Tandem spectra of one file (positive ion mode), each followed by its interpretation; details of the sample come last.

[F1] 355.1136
291.0974	316	C14H15N2O5+ (CH2O2 + H2O lost)
293.1135	122	C14H17N2O5+ (CH2O3 lost)
309.1083	211	C14H17N2O6+ (CH2O2 lost)
319.0920	284	C15H15N2O6+ (2 H2O lost)
320.0804	107
337.1032	880	C15H17N2O7+ (H2O lost)
337.1402	245
338.0861	192
338.1318	146
355.1143	999	C15H19N2O8+ (precursor)
Which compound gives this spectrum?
Likely formula C15H18N2O8 ([M+H]+, ion C15H19N2O8+). Elutes at 60 s.

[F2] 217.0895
93.0700	75	C7H9+ (C3H8O3S lost)
95.0857	119	C7H11+ (C3H6O3S lost)
97.0649	730	C6H9O+ (C4H8O2S lost)
103.0213	293	C4H7OS+ (C6H10O2 lost)
109.0649	85	C7H9O+ (C3H8O2S lost)
111.0805	66	C7H11O+ (C3H6O2S lost)
137.0599	113	C8H9O2+ (C2H8OS lost)
137.0961	71	C9H13O+ (CH4O2S lost)
155.0704	179	C8H11O3+ (C2H6S lost)
217.0892	999	C10H17O3S+ (precursor)
Which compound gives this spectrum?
Formula only (level 4): ion C10H17O3S+; adduct uncertain. Elutes at 61 s.

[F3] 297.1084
233.0913	101
235.1079	102	C12H15N2O3+ (CH2O3 lost)
251.1026	183	C12H15N2O4+ (CH2O2 lost)
252.1271	84
261.0868	144	C13H13N2O4+ (2 H2O lost)
279.0981	671	C13H15N2O5+ (H2O lost)
279.1346	249
280.0830	83
280.1218	92
297.1089	999	C13H17N2O6+ (precursor)
Best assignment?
The ion is C13H17N2O6+. Elutes at 63 s.

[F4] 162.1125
81.0702	31
98.0965	999	C6H12N+ (CH2O2 + H2O lost)
100.1121	30
116.1071	472	C6H14NO+ (CH2O2 lost)
126.0914	61	C7H12NO+ (2 H2O lost)
134.1176	100	C6H16NO2+ (CO lost)
144.1020	611	C7H14NO2+ (H2O lost)
Annotation?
The ion is C7H16NO3+. Elutes at 67 s.

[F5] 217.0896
81.0701	154	C6H9+ (C4H8O3S lost)
95.0493	178	C6H7O+ (C4H10O2S lost)
95.0856	396	C7H11+ (C3H6O3S lost)
97.0649	296	C6H9O+ (C4H8O2S lost)
99.0442	249	C5H7O2+ (C5H10OS lost)
109.0649	332	C7H9O+ (C3H8O2S lost)
137.0962	143	C9H13O+ (CH4O2S lost)
155.0705	161	C8H11O3+ (C2H6S lost)
155.1068	185	C9H15O2+ (CH2OS lost)
217.0885	999	C10H17O3S+ (precursor)
What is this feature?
Formula only (level 4): ion C10H17O3S+; adduct uncertain. Elutes at 88 s.

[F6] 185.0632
85.0649	65	C5H9O+ (C4H4OS lost)
95.0856	173	C7H11+ (C2H2O2S lost)
107.0857	63	C8H11+ (CH2O2S lost)
109.0650	54	C7H9O+ (C2H4OS lost)
111.0442	67	C6H7O2+ (C3H6S lost)
123.0805	152
125.0599	111	C7H9O2+ (C2H4S lost)
167.1068	72
170.0398	674	C8H10O2S+•
185.0632	999	C9H13O2S+ (precursor)
What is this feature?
The ion is C9H13O2S+. Elutes at 99 s.

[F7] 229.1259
79.0545	142	C6H7+ (C6H14O2S lost)
81.0701	214	C6H9+ (C6H12O2S lost)
107.0856	999	C8H11+ (C4H10O2S lost)
109.0649	838	C7H9O+ (C5H12OS lost)
125.0598	198	C7H9O2+ (C5H12S lost)
125.0962	295	C8H13O+ (C4H8OS lost)
131.0856	334	C10H11+ (C2H10O2S lost)
149.0963	894	C10H13O+ (C2H8OS lost)
167.1068	733	C10H15O2+ (C2H6S lost)
229.1259	348	C12H21O2S+ (precursor)
Which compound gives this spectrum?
Best ion formula, uncertain: C12H21O2S+. Elutes at 105 s.

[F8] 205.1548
93.0701	67	C7H9+ (C2H12N2O3 lost)
95.0491	63	C6H7O+ (C3H14N2O2 lost)
98.0965	575	C6H12N+ (C3H9NO3 lost)
111.0441	66	C6H7O2+ (C3H14N2O lost)
142.0859	523	C7H12NO2+ (C2H9NO lost)
142.0951	94
160.0970	999	C7H14NO3+ (C2H7N lost)
170.0893	157
187.0777	128
188.0998	64
Which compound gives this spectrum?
The ion is C9H21N2O3+. Elutes at 121 s.

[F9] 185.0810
97.0649	177	C6H9O+ (C3H4O3 lost)
107.0857	136	C8H11+ (CH2O4 lost)
111.0806	200	C7H11O+ (C2H2O3 lost)
121.0650	140	C8H9O+ (CH2O2 + H2O lost)
125.0599	999	C7H9O2+ (C2H4O2 lost)
125.0962	148
139.0755	225	C8H11O2+ (CH2O2 lost)
149.0600	179	C9H9O2+ (2 H2O lost)
167.0704	240	C9H11O3+ (H2O lost)
167.1068	151
Which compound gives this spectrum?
The ion is C9H13O4+. Elutes at 149 s.

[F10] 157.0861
79.0545	68	C6H7+ (C2H6O3 lost)
93.0700	149	C7H9+ (CH2O2 + H2O lost)
95.0856	32
97.0649	999	C6H9O+ (C2H4O2 lost)
99.0441	34
111.0805	304	C7H11O+ (CH2O2 lost)
115.0755	43	C6H11O2+ (C2H2O lost)
121.0649	32
139.0755	142	C8H11O2+ (H2O lost)
157.0863	45	C8H13O3+ (precursor)
Annotation?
Likely formula C8H12O3 ([M+H]+, ion C8H13O3+). Elutes at 172 s.
Possible structures for C8H12O3 [M+H]+ (probability): 4-(3-oxobutyl)oxolan-2-one, CC(=O)CCC1COC(=O)C1: 0.14 | 5-(3-oxobutyl)oxolan-2-one, CC(=O)CCC1CCC(=O)O1: 0.07 | 5,5-dimethyl-3,3a,6,6a-tetrahydrofuro[3,2-b]furan-2-one, CC1(C)CC2OC(=O)CC2O1: 0.06 | not listed: 0.73

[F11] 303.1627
85.0649	275	C5H9O+
107.0856	159	C8H11+ (C7H16O4S lost)
121.1013	209
130.1592	199
131.0857	202	C10H11+ (C5H16O4S lost)
149.0963	999	C10H13O+ (C5H14O3S lost)
151.0756	321	C9H11O2+ (C6H16O2S lost)
181.1224	333	C11H17O2+ (C4H10O2S lost)
209.1175	208	C12H17O3+ (C3H10OS lost)
241.1437	538	C13H21O4+ (C2H6S lost)
Which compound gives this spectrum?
Level 4: C15H26O4S | [M+H]+. Elutes at 175 s.

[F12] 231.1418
81.0701	79	C6H9+ (C6H14O2S lost)
93.0700	30
95.0493	31
95.0856	44	C7H11+ (C5H12O2S lost)
107.0856	49	C8H11+ (C4H12O2S lost)
109.1013	999	C8H13+ (C4H10O2S lost)
111.0805	260	C7H11O+ (C5H12OS lost)
127.1119	313	C8H15O+ (C4H8OS lost)
169.1225	480	C10H17O2+ (C2H6S lost)
231.1419	114	C12H23O2S+ (precursor)
Annotation?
The ion is C12H23O2S+. Elutes at 183 s.

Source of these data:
Source given for the study: environmental samples
Acquired on: Q Exactive
Study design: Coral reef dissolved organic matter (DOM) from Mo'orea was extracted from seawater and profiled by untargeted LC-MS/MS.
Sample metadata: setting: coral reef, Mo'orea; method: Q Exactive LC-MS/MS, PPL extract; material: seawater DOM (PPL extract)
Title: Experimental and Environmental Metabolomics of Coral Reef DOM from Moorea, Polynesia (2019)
